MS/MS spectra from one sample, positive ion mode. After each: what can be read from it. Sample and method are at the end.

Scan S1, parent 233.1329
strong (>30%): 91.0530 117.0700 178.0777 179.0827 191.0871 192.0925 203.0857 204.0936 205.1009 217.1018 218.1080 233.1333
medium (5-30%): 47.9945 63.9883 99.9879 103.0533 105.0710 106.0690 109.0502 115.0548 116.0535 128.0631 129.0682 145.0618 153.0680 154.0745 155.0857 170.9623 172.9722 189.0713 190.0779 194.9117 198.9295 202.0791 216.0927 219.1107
Composition C18H17+; not identified further. (p = 1.00). It comes off at 278 s.
Annotated peaks: 103.0533: C8H7+ (loss of C10H10); 115.0548: C9H7+ (loss of C9H10); 117.0700: C9H9+ (loss of C9H8); 155.0857: C12H11+ (loss of C6H6); 178.0777: C14H10+•; 190.0779: C15H10+•; 192.0925: C15H12+•; 203.0857: C16H11+ (loss of C2H6); 204.0936: C16H12+•; 205.1009: C16H13+ (loss of C2H4); 217.1018: C17H13+ (loss of CH4); 218.1080: C17H14+•; 233.1333: C18H17+ precursor

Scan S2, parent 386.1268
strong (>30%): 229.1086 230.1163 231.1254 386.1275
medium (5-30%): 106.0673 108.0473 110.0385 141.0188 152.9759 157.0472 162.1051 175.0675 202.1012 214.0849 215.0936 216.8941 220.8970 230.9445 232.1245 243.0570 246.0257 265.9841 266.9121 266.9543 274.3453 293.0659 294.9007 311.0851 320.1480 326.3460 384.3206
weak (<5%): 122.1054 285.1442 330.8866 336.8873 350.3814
Ion C18H20N5O3S+, likely [M+H]+ of C18H19N5O3S; structure open. (p = 0.95). It comes off at 324 s.
Annotated peaks: 108.0473: C3H10NOS+; 229.1086: C12H13N4O+ (loss of C6H7NO2S); 230.1163: C14H16NO2+ (loss of C4H4N4OS); 231.1254: C14H17NO2+•; 293.0659: C15H9N4O3+ (loss of C3H11NS); 311.0851: C17H15N2O2S+ (loss of CH5N3O); 386.1275: C18H20N5O3S+ precursor
Structure candidates for C18H19N5O3S [M+H]+, most likely first: COc1cc(NS(=O)(=O)c2ccc(N)cc2)nc(N(C)c2ccccc2)n1 (in silico) 10%; something else 90%

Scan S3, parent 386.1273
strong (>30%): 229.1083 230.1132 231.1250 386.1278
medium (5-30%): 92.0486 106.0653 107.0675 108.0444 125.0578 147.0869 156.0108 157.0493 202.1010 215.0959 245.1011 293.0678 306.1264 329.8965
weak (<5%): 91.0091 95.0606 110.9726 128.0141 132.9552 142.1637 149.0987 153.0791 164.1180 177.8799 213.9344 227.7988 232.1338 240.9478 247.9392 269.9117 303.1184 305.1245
Ion C18H20N5O3S+, likely [M+H]+ of C18H19N5O3S; structure open. (p = 0.95). It comes off at 325 s.
Annotated peaks: 92.0486: C6H6N+; 106.0653: C7H8N+; 108.0444: C6H6NO+; 147.0869: C4H11N4O2+; 156.0108: C6H6NO2S+; 215.0959: C8H15N4OS+ (loss of C10H5NO2); 229.1083: C12H13N4O+ (loss of C6H7NO2S); 293.0678: C15H9N4O3+ (loss of C3H11NS); 386.1278: C18H20N5O3S+ precursor
Structure candidates for C18H19N5O3S [M+H]+, most likely first: COc1cc(NS(=O)(=O)c2ccc(N)cc2)nc(N(C)c2ccccc2)n1 (in silico) 10%; something else 90%

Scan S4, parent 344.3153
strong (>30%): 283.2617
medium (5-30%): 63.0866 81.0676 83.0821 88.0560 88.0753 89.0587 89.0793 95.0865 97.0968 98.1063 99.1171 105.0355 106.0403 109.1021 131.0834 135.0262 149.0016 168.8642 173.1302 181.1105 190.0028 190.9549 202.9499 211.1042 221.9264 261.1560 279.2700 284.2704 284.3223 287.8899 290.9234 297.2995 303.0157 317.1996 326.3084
Composition C20H42NO3+; not identified further. (p = 0.98). It comes off at 401 s.
Annotated peaks: 88.0753: C4H10NO+; 99.1171: C7H15+; 283.2617: C18H35O2+ (loss of C2H7NO)
Structure candidates for C20H41NO3 [M+H]+, most likely first: N,N-bis(2-hydroxyethyl)hexadecanamide, CCCCCCCCCCCCCCCC(=O)N(CCO)CCO 9%; N-(2,2-diethoxyethyl)tetradecanamide, CCCCCCCCCCCCCC(=O)NCC(OCC)OCC 5%; something else 86%

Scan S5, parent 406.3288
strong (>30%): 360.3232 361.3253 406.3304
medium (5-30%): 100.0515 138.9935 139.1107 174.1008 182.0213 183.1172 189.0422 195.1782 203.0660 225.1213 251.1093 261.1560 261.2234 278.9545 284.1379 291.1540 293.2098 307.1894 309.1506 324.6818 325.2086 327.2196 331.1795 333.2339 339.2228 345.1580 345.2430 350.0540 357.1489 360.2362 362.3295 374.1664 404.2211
Composition C23H45NNaO3+; not identified further. Another ion of the same compound would help confirm this. (p = 0.92). It comes off at 511 s.
Annotated peaks: 139.1107: C9H15O+; 293.2098: C16H30NaO3+ (loss of C7H15N); 360.3232: C22H43NNaO+ (loss of CH2O2); 406.3304: C23H45NNaO3+ precursor

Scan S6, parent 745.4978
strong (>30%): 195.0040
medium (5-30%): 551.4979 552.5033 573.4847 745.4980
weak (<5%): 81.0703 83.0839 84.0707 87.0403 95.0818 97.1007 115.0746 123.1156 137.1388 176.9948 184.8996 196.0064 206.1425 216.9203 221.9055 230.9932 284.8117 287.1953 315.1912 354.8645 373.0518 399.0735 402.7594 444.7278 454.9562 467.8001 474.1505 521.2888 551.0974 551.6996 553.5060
Ion C38H75NaO10P+, likely [M+Na]+ of C38H75O10P; structure open. (p = 0.93). It comes off at 557 s.
Annotated peaks: 521.2888: C25H46O9P+; 745.4980: C38H75NaO10P+ precursor

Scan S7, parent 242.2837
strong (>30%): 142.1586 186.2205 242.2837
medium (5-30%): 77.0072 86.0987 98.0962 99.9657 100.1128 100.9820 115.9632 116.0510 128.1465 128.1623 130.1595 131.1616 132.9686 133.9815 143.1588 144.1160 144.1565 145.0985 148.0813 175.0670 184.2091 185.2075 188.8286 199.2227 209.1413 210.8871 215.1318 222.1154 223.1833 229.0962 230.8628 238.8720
Composition C16H36N+; not identified further. (p = 1.00). It comes off at 804 s.
Annotated peaks: 100.1128: C6H14N+ (loss of C10H22); 130.1595: C8H20N+ (loss of C8H16); 142.1586: C9H20N+ (loss of C7H16); 186.2205: C12H28N+ (loss of C4H8); 242.2837: C16H36N+ precursor

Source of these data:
Acquired on: maXis
Method: C18 reversed phase, positive mode, maXis Impact
Run type: blank
Data set: Metabolome vs Metagenome Project
